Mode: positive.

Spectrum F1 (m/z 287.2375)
strong (>30%): 105.070 [C8H9+] 131.085 [C10H11+]
medium (5-30%): 103.052 106.074 115.055 [C9H7+] 117.070 [C9H9+] 128.061 129.069 [C10H9+] 132.089 145.102 [C11H13+] 160.128 171.115 [C13H15+] 173.133 [C13H17+] 175.149 [C13H19+]
Call: The ion is C20H31O+. Confidence 1.00. Retention time: 8.2 min.

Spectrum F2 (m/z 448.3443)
strong (>30%): 136.074 [C8H10NO+] 165.056 [C9H9O3+]
medium (5-30%): 119.048 [C8H7O+] 123.047 124.050 133.100 [C10H13+] 137.074 138.076 [C4H12NO4+] 147.042 [C9H7O2+] 165.028 169.023 182.080 [C9H12NO3+] 183.081 237.110 [C13H17O4+]
Call: The ion is C27H46NO4+. Confidence 1.00. Retention time: 8.4 min.

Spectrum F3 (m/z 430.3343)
strong (>30%): 120.081 [C8H10N+]
medium (5-30%): 103.055 [C8H7+] 121.085 149.059 [C9H9O2+] 166.086 [C9H12NO2+]
weak (<5%): 100.023 104.057 131.046
Call: Ion C27H44NO3+, likely [M+H]+ of C27H43NO3; structure open. Class: Carboxylic acids and derivatives. Confidence 0.98. Retention time: 8.7 min.

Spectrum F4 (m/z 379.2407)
strong (>30%): 251.082 [C15H11N2O2+]
medium (5-30%): 223.088 [C14H11N2O+] 252.085 308.154 321.160 [C20H21N2O2+]
weak (<5%): 224.085 225.075 235.089 251.021 253.085 261.079 261.101 292.143 309.158
Call: Ion C24H31N2O2+, likely [M+H]+ of C24H30N2O2; structure open. Confidence 0.97. Retention time: 9.3 min.
Candidates for C24H30N2O2 [M+H]+, with the chance of each: 1,4-bis(pentylamino)anthracene-9,10-dione, CCCCCNc1ccc(NCCCCC)c2c1C(=O)c1ccccc1C2=O: 0.51; 1,4-bis(3-methylbutylamino)anthracene-9,10-dione, CC(C)CCNc1ccc(NCCC(C)C)c2c1C(=O)c1ccccc1C2=O: 0.10; other: 0.39

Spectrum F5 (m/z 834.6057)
strong (>30%): 184.074
medium (5-30%): 185.074 207.997 264.267 [C18H34N+] 264.845 299.067 335.259 [C21H35O3+] 337.270 [C21H37O3+] 338.273 341.015 355.074 369.351 [C27H45+] 370.326 385.267
Call: Ion C48H85NO8P+, likely [M+H]+ of C48H84NO8P; structure open. Class: Glycerophospholipids. Confidence 0.98. Retention time: 10.6 min.

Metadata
Species: Mus musculus
Mass spectrometer: maXis
Study design: Antibiotic-treated mice were gavaged with individual bile acids (glycocholic, taurocholic, tyrosocholic, or a phenylalanocholic/leucocholic/tyrosocholic mix) or vehicle. Tissues and blood from many body sites were profiled by LC-MS to map bile acid distribution.
Material: duodenum
Extract: methanol-water (7:3)
Treatment: gavage of Tyrosocholic acid
Method: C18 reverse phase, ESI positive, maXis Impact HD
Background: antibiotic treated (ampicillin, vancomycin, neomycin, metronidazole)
Health: healthy
Data set: Antibiotic Mice All Tissue
Tags: Antibiotics, Bile Acids, Mice tissue
